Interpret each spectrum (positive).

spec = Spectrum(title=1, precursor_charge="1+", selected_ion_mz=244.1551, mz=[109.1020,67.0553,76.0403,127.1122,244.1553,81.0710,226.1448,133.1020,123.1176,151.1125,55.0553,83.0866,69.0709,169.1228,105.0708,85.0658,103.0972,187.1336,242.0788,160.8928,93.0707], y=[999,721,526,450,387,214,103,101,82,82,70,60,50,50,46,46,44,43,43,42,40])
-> The ion is C12H22NO4+. Class: Carboxylic acids and derivatives. Retention time: 6.0 min.
Peak assignments: 244.1553 C12H22NO4+ precursor; 226.1448 C12H20NO3+ loss of H2O; 187.1336 C10H19O3+ loss of C2H3NO; 169.1228 C10H17O2+ loss of C2H5NO2; 151.1125 C10H15O+ loss of C2H7NO3; 133.1020 C10H13+; 127.1122 C8H15O+; 123.1176 C9H15+; 109.1020 C8H13+; 105.0708 C8H9+; 93.0707 C7H9+; 85.0658 C5H9O+; 83.0866 C6H11+; 81.0710 C6H9+; 76.0403 C2H6NO2+; 69.0709 C5H9+; 67.0553 C5H7+; 55.0553 C4H7+

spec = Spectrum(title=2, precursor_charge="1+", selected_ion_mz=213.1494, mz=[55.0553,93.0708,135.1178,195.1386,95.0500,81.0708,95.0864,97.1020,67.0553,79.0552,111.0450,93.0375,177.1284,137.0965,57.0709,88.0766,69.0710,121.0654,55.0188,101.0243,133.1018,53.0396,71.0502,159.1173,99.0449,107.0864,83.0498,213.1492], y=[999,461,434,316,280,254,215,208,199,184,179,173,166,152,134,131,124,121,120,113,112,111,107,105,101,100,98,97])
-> The ion is C12H21O3+. Retention time: 6.0 min.
Peak assignments: 213.1492 C12H21O3+ precursor; 195.1386 C12H19O2+ loss of H2O; 177.1284 C12H17O+ loss of 2 H2O; 159.1173 C12H15+ loss of 3 H2O; 137.0965 C9H13O+ loss of C3H8O2; 135.1178 C10H15+ loss of C2H6O3; 133.1018 C10H13+ loss of C2H8O3; 111.0450 C6H7O2+; 107.0864 C8H11+; 101.0243 C4H5O3+; 99.0449 C5H7O2+; 97.1020 C7H13+; 95.0864 C7H11+; 95.0500 C6H7O+; 93.0708 C7H9+; 83.0498 C5H7O+; 81.0708 C6H9+; 79.0552 C6H7+; 71.0502 C4H7O+; 69.0710 C5H9+; 67.0553 C5H7+; 57.0709 C4H9+; 55.0553 C4H7+; 55.0188 C3H3O+; 53.0396 C4H5+

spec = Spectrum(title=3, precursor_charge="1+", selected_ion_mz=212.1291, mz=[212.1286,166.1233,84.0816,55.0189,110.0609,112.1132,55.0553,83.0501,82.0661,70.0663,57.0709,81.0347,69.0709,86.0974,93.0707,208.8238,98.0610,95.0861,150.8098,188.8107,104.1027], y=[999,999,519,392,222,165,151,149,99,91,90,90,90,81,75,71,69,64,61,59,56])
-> The ion is C11H18NO3+. Class: Carboxylic acids and derivatives. Retention time: 6.1 min.
Peak assignments: 212.1286 C11H18NO3+ precursor; 166.1233 C10H16NO+ loss of CH2O2; 112.1132 C7H14N+; 110.0609 C6H8NO+; 98.0610 C5H8NO+; 95.0861 C7H11+; 93.0707 C7H9+; 86.0974 C5H12N+; 84.0816 C5H10N+; 83.0501 C5H7O+; 82.0661 C5H8N+; 81.0347 C5H5O+; 70.0663 C4H8N+; 69.0709 C5H9+; 57.0709 C4H9+; 55.0553 C4H7+; 55.0189 C3H3O+
Chance of each structure for C11H17NO3 [M+H]+: 3-methyl-2-(pent-4-ynoylamino)pentanoic acid, C#CCCC(=O)NC(C(=O)O)C(C)CC: 0.50; 4-methyl-2-(pent-4-ynoylamino)pentanoic acid, C#CCCC(=O)NC(CC(C)C)C(=O)O: 0.28; other: 0.22

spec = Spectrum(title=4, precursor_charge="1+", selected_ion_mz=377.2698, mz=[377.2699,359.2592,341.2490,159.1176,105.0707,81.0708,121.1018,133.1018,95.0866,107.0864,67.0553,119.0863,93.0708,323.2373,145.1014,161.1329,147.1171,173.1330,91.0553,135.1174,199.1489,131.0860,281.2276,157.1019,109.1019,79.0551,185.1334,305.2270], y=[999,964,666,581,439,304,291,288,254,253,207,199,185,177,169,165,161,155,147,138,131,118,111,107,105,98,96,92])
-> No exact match. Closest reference: Deoxycholic acid, CC(CCC(=O)O)C1CCC2C3CCC4CC(O)CCC4(C)C3CC(O)C12C ([M+H-H2O]+ 375.2894), shifted by +1.9793 (+O -CH2). Ion formula C23H37O4+. The formula is firmer than the structure. Retention time: 6.1 min.
Peak assignments: 377.2699 C23H37O4+ precursor; 359.2592 C23H35O3+ loss of H2O; 341.2490 C23H33O2+ loss of 2 H2O; 185.1334 C14H17+; 173.1330 C13H17+; 161.1329 C12H17+; 159.1176 C12H15+; 157.1019 C12H13+; 147.1171 C11H15+; 145.1014 C11H13+; 135.1174 C10H15+; 133.1018 C10H13+; 131.0860 C10H11+; 121.1018 C9H13+; 119.0863 C9H11+; 109.1019 C8H13+; 107.0864 C8H11+; 105.0707 C8H9+; 95.0866 C7H11+; 93.0708 C7H9+; 91.0553 C7H7+; 81.0708 C6H9+; 79.0551 C6H7+; 67.0553 C5H7+

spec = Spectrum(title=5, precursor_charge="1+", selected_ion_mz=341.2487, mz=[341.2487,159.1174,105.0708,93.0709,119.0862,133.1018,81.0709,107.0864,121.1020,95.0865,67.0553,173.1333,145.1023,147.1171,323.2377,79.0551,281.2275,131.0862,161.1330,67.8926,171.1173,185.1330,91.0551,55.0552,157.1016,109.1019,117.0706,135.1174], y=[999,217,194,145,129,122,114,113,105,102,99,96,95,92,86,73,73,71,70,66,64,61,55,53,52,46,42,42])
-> The ion is C23H33O2+. Class: Steroids and steroid derivatives. Retention time: 6.1 min.
Peak assignments: 341.2487 C23H33O2+ precursor; 281.2275 C21H29+ loss of C2H4O2; 185.1330 C14H17+; 173.1333 C13H17+; 171.1173 C13H15+; 161.1330 C12H17+; 159.1174 C12H15+; 157.1016 C12H13+; 147.1171 C11H15+; 145.1023 C11H13+; 135.1174 C10H15+; 133.1018 C10H13+; 131.0862 C10H11+; 121.1020 C9H13+; 119.0862 C9H11+; 117.0706 C9H9+; 109.1019 C8H13+; 107.0864 C8H11+; 105.0708 C8H9+; 95.0865 C7H11+; 93.0709 C7H9+; 91.0551 C7H7+; 81.0709 C6H9+; 79.0551 C6H7+; 67.0553 C5H7+; 55.0552 C4H7+

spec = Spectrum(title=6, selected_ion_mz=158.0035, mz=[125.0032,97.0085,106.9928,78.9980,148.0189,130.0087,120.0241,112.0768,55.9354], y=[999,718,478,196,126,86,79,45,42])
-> Unassigned. Retention time: 6.2 min.

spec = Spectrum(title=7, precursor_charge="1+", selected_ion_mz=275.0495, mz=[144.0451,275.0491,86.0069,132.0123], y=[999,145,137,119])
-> Likely formula C13H10N2O3S ([M+H]+, ion C13H11N2O3S+). Retention time: 6.3 min.
Peak assignments: 275.0491 C13H11N2O3S+ precursor; 144.0451 C9H6NO+; 132.0123 C4H6NO2S+; 86.0069 C3H4NS+
Chance of each structure for C13H10N2O3S [M+H]+: Indolokine A4, O=C(C1=NC(C(=O)O)CS1)c1c[nH]c2ccccc12: 0.49; other: 0.51

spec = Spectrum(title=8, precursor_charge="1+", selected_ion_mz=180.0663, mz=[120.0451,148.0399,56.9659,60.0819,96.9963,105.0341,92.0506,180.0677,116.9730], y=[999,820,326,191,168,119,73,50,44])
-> Likely formula C9H9NO3 ([M+H]+, ion C9H10NO3+). Retention time: 6.3 min.
Peak assignments: 180.0677 C9H10NO3+ precursor; 148.0399 C8H6NO2+ loss of CH4O; 120.0451 C7H6NO+ loss of C2H4O2; 105.0341 C7H5O+ loss of C2H5NO2; 92.0506 C6H6N+ loss of C3H4O3
Chance of each structure for C9H9NO3 [M+H]+: Methyl N-formylanthranilate, COC(=O)c1ccccc1NC=O: 0.41; N-Acetylanthranilic acid, CC(=O)Nc1ccccc1C(=O)O: 0.13; 2-methoxy-4H-1,4-benzoxazin-3-one, COC1Oc2ccccc2NC1=O: 0.04; other: 0.42

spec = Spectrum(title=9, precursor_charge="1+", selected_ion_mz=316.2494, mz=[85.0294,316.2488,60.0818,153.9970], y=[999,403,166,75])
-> The ion is C17H34NO4+. Class: Fatty Acyls. Retention time: 6.3 min.
Peak assignments: 316.2488 C17H34NO4+ precursor; 85.0294 C4H5O2+; 60.0818 C3H10N+

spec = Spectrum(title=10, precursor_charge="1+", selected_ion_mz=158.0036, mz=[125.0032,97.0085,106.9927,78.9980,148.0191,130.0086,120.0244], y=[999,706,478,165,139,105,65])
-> No confident match or formula. Retention time: 6.4 min.

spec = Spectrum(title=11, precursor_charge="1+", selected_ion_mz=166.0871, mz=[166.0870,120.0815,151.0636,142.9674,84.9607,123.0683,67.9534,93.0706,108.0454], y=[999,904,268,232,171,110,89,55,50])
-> Likely formula C9H11NO2 ([M+H]+, ion C9H12NO2+). Retention time: 6.5 min.
Peak assignments: 166.0870 C9H12NO2+ precursor; 151.0636 C8H9NO2+•; 123.0683 C7H9NO+•; 120.0815 C8H10N+ loss of CH2O2; 108.0454 C6H6NO+ loss of C3H6O; 93.0706 C7H9+ loss of C2H3NO2

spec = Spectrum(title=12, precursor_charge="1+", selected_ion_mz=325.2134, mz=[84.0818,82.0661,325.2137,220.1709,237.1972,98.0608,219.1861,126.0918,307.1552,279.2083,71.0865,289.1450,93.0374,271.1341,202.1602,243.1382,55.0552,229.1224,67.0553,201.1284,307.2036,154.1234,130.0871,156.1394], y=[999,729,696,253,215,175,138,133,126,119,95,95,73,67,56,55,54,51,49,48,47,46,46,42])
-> The ion is C17H29N2O4+. Class: Carboxylic acids and derivatives. Retention time: 6.5 min.
Peak assignments: 325.2137 C17H29N2O4+ precursor; 307.2036 C17H27N2O3+ loss of H2O; 279.2083 C16H27N2O2+ loss of CH2O2; 237.1972 C14H25N2O+ loss of C3H4O3; 220.1709 C14H22NO+; 202.1602 C14H20N+; 201.1284 C14H17O+; 156.1394 C9H18NO+; 154.1234 C9H16NO+; 130.0871 C6H12NO2+; 126.0918 C7H12NO+; 98.0608 C5H8NO+; 84.0818 C5H10N+; 82.0661 C5H8N+; 71.0865 C5H11+; 67.0553 C5H7+; 55.0552 C4H7+

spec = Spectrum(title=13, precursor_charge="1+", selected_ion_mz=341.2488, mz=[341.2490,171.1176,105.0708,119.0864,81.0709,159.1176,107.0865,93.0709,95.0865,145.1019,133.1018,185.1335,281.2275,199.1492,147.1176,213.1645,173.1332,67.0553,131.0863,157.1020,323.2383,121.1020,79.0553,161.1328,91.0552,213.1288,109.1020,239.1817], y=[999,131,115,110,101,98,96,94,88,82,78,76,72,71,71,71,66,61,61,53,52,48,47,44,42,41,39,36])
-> The ion is C23H33O2+. Class: Steroids and steroid derivatives. Retention time: 6.5 min.
Peak assignments: 341.2490 C23H33O2+ precursor; 323.2383 C23H31O+ loss of H2O; 281.2275 C21H29+ loss of C2H4O2; 239.1817 C18H23+; 213.1645 C16H21+; 213.1288 C15H17O+; 199.1492 C15H19+; 185.1335 C14H17+; 173.1332 C13H17+; 171.1176 C13H15+; 161.1328 C12H17+; 159.1176 C12H15+; 157.1020 C12H13+; 147.1176 C11H15+; 145.1019 C11H13+; 133.1018 C10H13+; 131.0863 C10H11+; 121.1020 C9H13+; 119.0864 C9H11+; 109.1020 C8H13+; 107.0865 C8H11+; 105.0708 C8H9+; 95.0865 C7H11+; 93.0709 C7H9+; 91.0552 C7H7+; 81.0709 C6H9+; 79.0553 C6H7+; 67.0553 C5H7+

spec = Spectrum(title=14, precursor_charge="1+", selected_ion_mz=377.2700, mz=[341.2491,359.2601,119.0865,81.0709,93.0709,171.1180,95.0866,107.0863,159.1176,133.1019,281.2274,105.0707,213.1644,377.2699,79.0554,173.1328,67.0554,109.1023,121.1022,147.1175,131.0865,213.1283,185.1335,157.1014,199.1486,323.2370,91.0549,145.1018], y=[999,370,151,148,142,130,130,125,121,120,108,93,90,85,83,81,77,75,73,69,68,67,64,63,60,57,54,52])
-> The ion is C23H37O4+. Class: Steroids and steroid derivatives. Retention time: 6.5 min.
Peak assignments: 377.2699 C23H37O4+ precursor; 359.2601 C23H35O3+ loss of H2O; 341.2491 C23H33O2+ loss of 2 H2O; 281.2274 C21H29+ loss of C2H8O4; 185.1335 C14H17+; 171.1180 C13H15+; 159.1176 C12H15+; 157.1014 C12H13+; 147.1175 C11H15+; 145.1018 C11H13+; 133.1019 C10H13+; 131.0865 C10H11+; 121.1022 C9H13+; 119.0865 C9H11+; 109.1023 C8H13+; 107.0863 C8H11+; 105.0707 C8H9+; 95.0866 C7H11+; 93.0709 C7H9+; 91.0549 C7H7+; 81.0709 C6H9+; 79.0554 C6H7+; 67.0554 C5H7+

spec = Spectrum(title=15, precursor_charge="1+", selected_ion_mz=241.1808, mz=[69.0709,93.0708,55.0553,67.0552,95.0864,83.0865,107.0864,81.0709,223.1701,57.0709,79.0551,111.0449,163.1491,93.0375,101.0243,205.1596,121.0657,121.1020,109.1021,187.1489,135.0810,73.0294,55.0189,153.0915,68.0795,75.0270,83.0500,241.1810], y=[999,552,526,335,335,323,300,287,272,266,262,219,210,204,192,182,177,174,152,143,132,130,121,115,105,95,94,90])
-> The ion is C14H25O3+. Retention time: 6.6 min.
Peak assignments: 241.1810 C14H25O3+ precursor; 223.1701 C14H23O2+ loss of H2O; 205.1596 C14H21O+ loss of 2 H2O; 187.1489 C14H19+ loss of 3 H2O; 163.1491 C12H19+ loss of C2H6O3; 153.0915 C9H13O2+ loss of C5H12O; 121.1020 C9H13+; 121.0657 C8H9O+; 111.0449 C6H7O2+; 109.1021 C8H13+; 107.0864 C8H11+; 101.0243 C4H5O3+; 95.0864 C7H11+; 93.0708 C7H9+; 83.0865 C6H11+; 83.0500 C5H7O+; 81.0709 C6H9+; 79.0551 C6H7+; 73.0294 C3H5O2+; 69.0709 C5H9+; 67.0552 C5H7+; 57.0709 C4H9+; 55.0553 C4H7+; 55.0189 C3H3O+

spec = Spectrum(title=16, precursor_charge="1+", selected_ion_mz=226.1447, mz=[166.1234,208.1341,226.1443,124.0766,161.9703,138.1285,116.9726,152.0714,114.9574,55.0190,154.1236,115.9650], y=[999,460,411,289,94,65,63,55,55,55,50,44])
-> Likely formula C12H19NO3 ([M+H]+, ion C12H20NO3+). Retention time: 6.7 min.
Peak assignments: 226.1443 C12H20NO3+ precursor; 208.1341 C12H18NO2+ loss of H2O; 166.1234 C10H16NO+ loss of C2H4O2; 154.1236 C9H16NO+ loss of C3H4O2; 152.0714 C8H10NO2+ loss of C4H10O; 138.1285 C9H16N+ loss of C3H4O3; 124.0766 C7H10NO+; 55.0190 C3H3O+

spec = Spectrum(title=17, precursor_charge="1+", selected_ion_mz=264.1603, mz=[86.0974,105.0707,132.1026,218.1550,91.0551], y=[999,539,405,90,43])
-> Likely formula C15H21NO3 ([M+H]+, ion C15H22NO3+). Class: Carboxylic acids and derivatives. Retention time: 6.8 min.
Peak assignments: 218.1550 C14H20NO+ loss of CH2O2; 132.1026 C6H14NO2+; 105.0707 C8H9+; 91.0551 C7H7+; 86.0974 C5H12N+

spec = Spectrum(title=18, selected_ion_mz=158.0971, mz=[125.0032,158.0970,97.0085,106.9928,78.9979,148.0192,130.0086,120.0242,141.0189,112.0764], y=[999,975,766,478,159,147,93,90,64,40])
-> No annotation. Retention time: 6.9 min.

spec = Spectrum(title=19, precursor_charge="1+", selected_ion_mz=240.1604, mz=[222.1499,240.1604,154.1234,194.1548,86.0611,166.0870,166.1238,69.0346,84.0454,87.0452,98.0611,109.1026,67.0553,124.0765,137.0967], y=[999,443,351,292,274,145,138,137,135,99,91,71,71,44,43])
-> Likely formula C13H21NO3 ([M+H]+, ion C13H22NO3+). Retention time: 6.9 min.
Peak assignments: 240.1604 C13H22NO3+ precursor; 222.1499 C13H20NO2+ loss of H2O; 194.1548 C12H20NO+ loss of CH2O2; 166.1238 C10H16NO+ loss of C3H6O2; 166.0870 C9H12NO2+ loss of C4H10O; 154.1234 C9H16NO+ loss of C4H6O2; 137.0967 C9H13O+; 124.0765 C7H10NO+; 109.1026 C8H13+; 98.0611 C5H8NO+; 87.0452 C4H7O2+; 86.0611 C4H8NO+; 84.0454 C4H6NO+; 69.0346 C4H5O+; 67.0553 C5H7+

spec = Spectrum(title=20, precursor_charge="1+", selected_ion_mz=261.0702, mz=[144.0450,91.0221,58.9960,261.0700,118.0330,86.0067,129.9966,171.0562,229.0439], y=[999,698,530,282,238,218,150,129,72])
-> The ion is C13H13N2O2S+. Retention time: 7.2 min.
Peak assignments: 261.0700 C13H13N2O2S+ precursor; 229.0439 C12H9N2OS+ loss of CH4O; 171.0562 C10H7N2O+ loss of C3H6OS; 144.0450 C9H6NO+; 129.9966 C4H4NO2S+; 118.0330 C4H8NOS+; 91.0221 C3H7OS+; 86.0067 C3H4NS+; 58.9960 C2H3S+

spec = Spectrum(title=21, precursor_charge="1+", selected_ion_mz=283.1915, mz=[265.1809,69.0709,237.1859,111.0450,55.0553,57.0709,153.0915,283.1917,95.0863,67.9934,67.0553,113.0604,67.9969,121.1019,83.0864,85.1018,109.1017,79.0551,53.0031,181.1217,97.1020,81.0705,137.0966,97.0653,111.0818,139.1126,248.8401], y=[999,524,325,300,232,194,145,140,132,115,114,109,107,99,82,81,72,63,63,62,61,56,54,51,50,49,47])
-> Likely formula C16H26O4 ([M+H]+, ion C16H27O4+). Retention time: 7.7 min.
Peak assignments: 283.1917 C16H27O4+ precursor; 265.1809 C16H25O3+ loss of H2O; 237.1859 C15H25O2+ loss of CH2O2; 153.0915 C9H13O2+; 139.1126 C9H15O+; 137.0966 C9H13O+; 121.1019 C9H13+; 113.0604 C6H9O2+; 111.0818 C7H11O+; 111.0450 C6H7O2+; 109.1017 C8H13+; 97.1020 C7H13+; 97.0653 C6H9O+; 95.0863 C7H11+; 85.1018 C6H13+; 83.0864 C6H11+; 81.0705 C6H9+; 79.0551 C6H7+; 69.0709 C5H9+; 67.0553 C5H7+; 57.0709 C4H9+; 55.0553 C4H7+; 53.0031 C3HO+

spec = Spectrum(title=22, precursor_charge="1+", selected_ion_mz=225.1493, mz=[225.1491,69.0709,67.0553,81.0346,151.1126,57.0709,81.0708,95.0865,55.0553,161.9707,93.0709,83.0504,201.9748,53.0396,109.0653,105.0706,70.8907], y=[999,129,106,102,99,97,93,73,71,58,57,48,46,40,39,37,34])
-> The ion is C13H21O3+. Retention time: 7.7 min.
Peak assignments: 225.1491 C13H21O3+ precursor; 151.1126 C10H15O+ loss of C3H6O2; 109.0653 C7H9O+; 105.0706 C8H9+; 95.0865 C7H11+; 93.0709 C7H9+; 83.0504 C5H7O+; 81.0708 C6H9+; 81.0346 C5H5O+; 69.0709 C5H9+; 67.0553 C5H7+; 57.0709 C4H9+; 55.0553 C4H7+; 53.0396 C4H5+
Chance of each structure for C13H20O3 [M+H]+: CCCCCC=CC=CC(=O)OCC1CO1 (in silico): 0.07; methyl 2-(4-oxo-5-pentylcyclopent-2-en-1-yl)acetate, CCCCCC1C(=O)C=CC1CC(=O)OC: 0.05; other: 0.88

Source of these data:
Organism: Mus musculus domesticus
Acquired on: Q Exactive
Study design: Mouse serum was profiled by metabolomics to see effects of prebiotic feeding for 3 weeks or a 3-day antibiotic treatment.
Sample: material: serum
Study: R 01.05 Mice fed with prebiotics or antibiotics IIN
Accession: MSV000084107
